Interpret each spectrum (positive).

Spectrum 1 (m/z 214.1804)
strong, > 50 %	95.085 [C7H11+], 81.070 [C6H9+]
medium, 10–50 %	197.156, 186.094, 179.146, 176.941, 161.133 [C12H17+ (loss of 2 H2O + NH3)], 109.102 [C8H13+], 84.961, 83.087 [C6H11+], 74.097 [C4H12N+], 69.071 [C5H9+], 67.055 [C5H7+]
weak, ≤ 10 %	214.183, 204.936, 203.088, 198.052, 194.950, 162.137, 158.098, 157.027, 156.177, 149.942, 137.099, 135.118 [C10H15+ (loss of C2H9NO2)], 133.102, 121.102 [C9H13+ (loss of C3H11NO2)], 119.086 [C9H11+ (loss of C3H13NO2)], 109.096, 105.071, 99.081 [C6H11O+], 97.102 [C7H13+], 97.066 [C6H9O+], 96.090, 88.076 [C4H10NO+], 85.065 [C5H9O+]
Call: Composition C12H24NO2+; not identified further. Confidence 1.00. RT 3.7 min.

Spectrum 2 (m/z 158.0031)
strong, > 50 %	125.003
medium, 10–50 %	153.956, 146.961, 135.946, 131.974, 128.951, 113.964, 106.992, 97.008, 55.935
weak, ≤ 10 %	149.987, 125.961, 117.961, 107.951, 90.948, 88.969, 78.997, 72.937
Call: No confident match or formula. RT 3.5 min.

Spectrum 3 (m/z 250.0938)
strong, > 50 %	136.062 [C5H6N5+], 126.022
medium, 10–50 %	250.093 [C10H12N5O3+ (precursor)]
weak, ≤ 10 %	137.066, 108.011
Call: Composition C10H12N5O3+; not identified further. Confidence 1.00. RT 0.6 min.
Candidates, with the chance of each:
Adenosine, Nc1ncnc2c1ncn2C1OC(CO)C(O)C1O as [M+H-H2O]+, p=0.30
Nc1ncnc2c1ncn2C1OC(CO)=CC1O as [M+H]+, p=0.07
5-(6-aminopurin-9-yl)-3-hydroxyoxolane-2-carbaldehyde, Nc1ncnc2c1ncn2C1CC(O)C(C=O)O1 as [M+H]+, p=0.05
none of these, p=0.58

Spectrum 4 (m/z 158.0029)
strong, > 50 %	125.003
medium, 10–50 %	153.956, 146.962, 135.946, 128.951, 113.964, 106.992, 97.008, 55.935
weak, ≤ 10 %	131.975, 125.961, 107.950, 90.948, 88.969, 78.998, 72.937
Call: No annotation. RT 2.5 min.

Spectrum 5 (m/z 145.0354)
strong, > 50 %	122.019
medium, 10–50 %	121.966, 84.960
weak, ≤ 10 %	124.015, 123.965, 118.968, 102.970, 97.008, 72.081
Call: No annotation. RT 1.5 min.

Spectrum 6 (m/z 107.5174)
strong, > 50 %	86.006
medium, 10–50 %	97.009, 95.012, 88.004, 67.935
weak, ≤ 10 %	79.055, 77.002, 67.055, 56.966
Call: No confident match or formula. RT 1.0 min.

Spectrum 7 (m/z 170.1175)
strong, > 50 %	170.118 [C9H16NO2+ (precursor)], 125.096 [C8H13O+ (loss of CH3NO)], 107.086 [C8H11+ (loss of CH5NO2)], 97.101 [C7H13+ (loss of C2H3NO2)], 89.071, 83.086 [C6H11+ (loss of C3H5NO2)], 72.045 [C3H6NO+ (loss of C6H10O)]
medium, 10–50 %	153.091 [C9H13O2+ (loss of NH3)], 148.977, 142.123 [C8H16NO+ (loss of CO)], 135.081 [C9H11O+ (loss of H2O + NH3)], 124.112 [C8H14N+ (loss of CH2O2)], 111.080 [C7H11O+ (loss of C2H5NO)], 109.101 [C8H13+ (loss of CH3NO2)], 100.113 [C6H14N+ (loss of C3H2O2)], 93.070 [C7H9+ (loss of C2H7NO2)], 86.060 [C4H8NO+ (loss of C5H8O)], 81.070 [C6H9+ (loss of C3H7NO2)], 79.054 [C6H7+ (loss of C3H9NO2)], 69.034 [C4H5O+], 67.055 [C5H7+], 55.055 [C4H7+]
weak, ≤ 10 %	152.109, 136.086, 130.967, 126.101, 117.071 [C9H9+ (loss of 2 H2O + NH3)], 108.090, 100.077 [C5H10NO+ (loss of C4H6O)], 98.106, 88.954, 84.090, 83.050 [C5H7O+ (loss of C4H9NO)], 69.070 [C5H9+], 57.070 [C4H9+], 55.019 [C3H3O+]
Call: Composition C9H16NO2+; not identified further. Confidence 1.00. RT 2.2 min.

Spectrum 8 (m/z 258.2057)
strong, > 50 %	240.196 [C14H26NO2+ (loss of H2O)]
medium, 10–50 %	243.142, 241.199, 240.273, 214.165, 203.110, 194.191 [C13H24N+ (loss of CH2O2 + H2O)], 177.166, 156.175 [C10H22N+], 97.102 [C7H13+], 95.085 [C7H11+], 83.086 [C6H11+], 81.070 [C6H9+], 69.071 [C5H9+], 67.055 [C5H7+], 57.071 [C4H9+]
weak, ≤ 10 %	138.130, 135.118, 121.102 [C9H13+], 111.118, 109.102 [C8H13+], 107.087 [C8H11+], 89.061, 87.027
Call: Ion C14H28NO3+, likely [M+H]+ of C14H27NO3; structure open. Confidence 0.92. RT 4.1 min.
Candidates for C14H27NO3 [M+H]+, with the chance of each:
14-amino-14-oxotetradecanoic acid, NC(=O)CCCCCCCCCCCCC(=O)O (in silico), p=0.16
none of these, p=0.84

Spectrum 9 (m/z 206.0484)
strong, > 50 %	142.032 [C6H8NOS+ (loss of CH2O2 + H2O)]
medium, 10–50 %	206.048 [C7H12NO4S+ (precursor)], 189.022 [C7H9O4S+ (loss of NH3)], 188.038 [C7H10NO3S+ (loss of H2O)], 114.037 [C5H8NS+ (loss of C2H4O4)], 102.055 [C4H8NO2+], 102.037 [C4H8NS+], 85.028 [C4H5O2+], 84.045 [C4H6NO+]
weak, ≤ 10 %	160.043 [C6H10NO2S+ (loss of CH2O2)], 146.982, 144.028, 143.036, 122.027 [C3H8NO2S+ (loss of C4H4O2)], 117.001 [C4H5O2S+ (loss of C3H7NO2)], 116.017, 105.001 [C3H5O2S+], 86.990 [C3H3OS+], 86.032, 85.011 [C4H5S+], 80.050 [C5H6N+], 76.022 [C2H6NS+], 58.995 [C2H3S+]
Call: Ion formula probably C7H12NO4S+. Confidence 0.69. RT 0.4 min.
Candidates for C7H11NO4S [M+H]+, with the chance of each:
O=C(O)CCC1NC(C(=O)O)CS1 (in silico), p=0.15
none of these, p=0.85

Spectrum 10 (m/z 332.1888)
strong, > 50 %	332.189 [C16H30NO4S+ (precursor)]
medium, 10–50 %	315.161 [C16H27O4S+ (loss of NH3)], 286.183 [C15H28NO2S+ (loss of CH2O2)], 258.115 [C12H20NO3S+ (loss of C4H10O)], 230.121 [C11H20NO2S+], 212.110 [C11H18NOS+], 195.084, 169.068 [C9H13OS+], 154.123 [C9H16NO+], 151.058 [C9H11S+], 135.081 [C9H11O+], 132.012 [C4H6NO2S+], 109.103, 97.011 [C5H5S+], 93.070 [C7H9+], 86.006 [C3H4NS+], 76.022 [C2H6NS+]
weak, ≤ 10 %	316.171, 259.124, 228.200, 213.117, 213.098, 177.076, 141.075, 137.097 [C9H13O+], 119.087, 107.087, 97.066 [C6H9O+], 95.086 [C7H11+], 91.055 [C7H7+], 88.040 [C3H6NO2+], 86.991 [C3H3OS+], 81.071 [C6H9+], 69.071 [C5H9+], 67.055 [C5H7+], 56.050 [C3H6N+]
Call: Ion C16H30NO4S+, likely [M+H]+ of C16H29NO4S; structure open. Likely class: Carboxylic acids and derivatives. Confidence 0.83. RT 4.0 min.
Candidates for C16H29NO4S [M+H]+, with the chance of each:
CCCCOC(=O)CCCCCCCC1NC(C(=O)O)CS1 (in silico), p=0.15
none of these, p=0.85

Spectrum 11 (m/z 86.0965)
strong, > 50 %	86.097 [C5H12N+ (precursor)], 69.070 [C5H9+ (loss of NH3)]
medium, 10–50 %	57.058
weak, ≤ 10 %	70.074, 69.034, 58.066 [C3H8N+ (loss of C2H4)], 56.965, 56.050 [C3H6N+ (loss of C2H6)]
Call: Composition C5H12N+; not identified further. Confidence 1.00. RT 0.4 min.

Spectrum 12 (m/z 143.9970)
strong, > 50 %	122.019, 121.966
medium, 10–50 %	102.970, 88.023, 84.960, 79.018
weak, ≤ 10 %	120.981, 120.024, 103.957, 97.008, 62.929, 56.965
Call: Not annotated. RT 2.8 min.

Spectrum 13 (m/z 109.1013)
strong, > 50 %	67.055 [C5H7+ (loss of C3H6)]
medium, 10–50 %	109.101 [C8H13+ (precursor)], 93.045, 81.071 [C6H9+ (loss of C2H4)]
weak, ≤ 10 %	83.061, 81.045, 80.058, 79.055 [C6H7+ (loss of C2H6)], 69.071, 69.045, 68.058, 67.030, 55.055 [C4H7+ (loss of C4H6)]
Call: Composition C8H13+; not identified further. Confidence 1.00. RT 0.1 min.

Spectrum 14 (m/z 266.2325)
strong, > 50 %	59.050 [C3H7O+]
medium, 10–50 %	250.180, 249.152, 173.156, 136.063, 115.113 [C7H15O+], 57.071 [C4H9+]
weak, ≤ 10 %	250.155, 249.208 [C13H29O4+ (loss of NH3)], 234.906, 207.140, 136.053, 123.082, 122.934, 69.075
Call: Composition C13H32NO4+; not identified further. Another ion of the same compound would help confirm this. Confidence 0.97. RT 4.1 min.

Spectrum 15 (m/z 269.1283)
strong, > 50 %	254.105 [C15H14N2O2+•]
medium, 10–50 %	269.128 [C16H17N2O2+ (precursor)], 255.108, 239.081 [C14H11N2O2+ (loss of C2H6)], 226.110 [C14H14N2O+•]
weak, ≤ 10 %	253.101, 250.182, 241.133 [C15H17N2O+ (loss of CO)], 240.089, 227.117 [C14H15N2O+ (loss of C2H2O)], 225.106, 211.090, 196.115, 181.091, 173.110
Call: Ion C16H17N2O2+, likely [M+H]+ of C16H16N2O2; structure open. Confidence 0.93. RT 4.2 min.
Candidates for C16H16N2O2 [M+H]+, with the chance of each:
C=C1C=C(C)c2cc3c(C)cc(O)nc3c(O)c2N1C, p=0.16
CC1=CC(C)N2C(=O)C3=C4C(C)=CC(C)N4C(=O)C3=C12, p=0.08
CC1=C(C)CC2=C(C1)C(=O)c1nc(C)c(C)nc1C2=O, p=0.08
CC1(C)C(=O)Nc2cc3c4c([nH]c3cc21)C(=O)CCC4 (in silico), p=0.03
none of these, p=0.65

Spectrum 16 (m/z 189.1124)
strong, > 50 %	167.977, 125.096 [C8H13O+ (loss of CH2O2 + H2O)], 97.101 [C7H13+ (loss of C2H4O4)]
medium, 10–50 %	189.113 [C9H17O4+ (precursor)], 139.983, 126.101, 116.966, 107.087, 105.964, 101.061 [C5H9O2+ (loss of C4H8O2)], 95.086 [C7H11+ (loss of C2H6O4)], 83.086 [C6H11+], 81.071 [C6H9+], 76.040, 73.065 [C4H9O+], 55.055 [C4H7+]
weak, ≤ 10 %	171.104, 166.983, 165.984, 153.092, 143.087, 138.987, 135.082, 121.967, 98.105, 96.090, 88.022, 79.055 [C6H7+], 69.071, 69.034 [C4H5O+], 67.055
Call: Composition C9H17O4+; not identified further. Likely class: Fatty Acyls. Confidence 1.00. RT 2.8 min.

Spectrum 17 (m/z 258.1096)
strong, > 50 %	104.107 [C5H14NO+]
medium, 10–50 %	258.110 [C8H21NO6P+ (precursor)], 201.934, 200.912, 134.045, 122.925, 112.896
weak, ≤ 10 %	198.975, 185.960, 184.074 [C5H15NO4P+ (loss of C3H6O2)], 125.000 [C2H6O4P+], 116.034 [C4H6NO3+], 105.110, 88.039 [C3H6NO2+], 86.097 [C5H12N+]
Call: Composition C8H21NO6P+; not identified further. Likely class: Glycerophospholipids. Confidence 1.00. RT 0.3 min.

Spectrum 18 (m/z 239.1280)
strong, > 50 %	163.075 [C10H11O2+ (loss of C3H8O2)], 105.034 [C7H5O+], 59.050 [C3H7O+]
medium, 10–50 %	164.081, 123.082
weak, ≤ 10 %	218.010, 195.057, 109.102, 106.038, 60.053, 57.034
Call: Ion C13H19O4+, likely [M+H]+ of C13H18O4; structure open. Confidence 0.96. RT 3.8 min.
Candidates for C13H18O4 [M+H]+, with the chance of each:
2-[2-(2-methoxyethoxy)ethoxy]-1-phenylethanone, COCCOCCOCC(=O)c1ccccc1, p=0.14
1-(2-hydroxypropoxy)propan-2-yl benzoate, CC(O)COCC(C)OC(=O)c1ccccc1, p=0.09
none of these, p=0.77

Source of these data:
Species: Mus musculus
Instrument: Q-Exactive
Preparation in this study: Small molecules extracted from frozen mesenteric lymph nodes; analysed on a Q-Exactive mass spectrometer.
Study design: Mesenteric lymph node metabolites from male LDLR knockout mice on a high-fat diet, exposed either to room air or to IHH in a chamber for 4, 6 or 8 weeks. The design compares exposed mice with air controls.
Sample metadata: medium: high-fat diet; genotype: LDLR knockout; material: mesenteric lymph node
Dataset: Mouse Mesenteric Lymph Node Metabolites
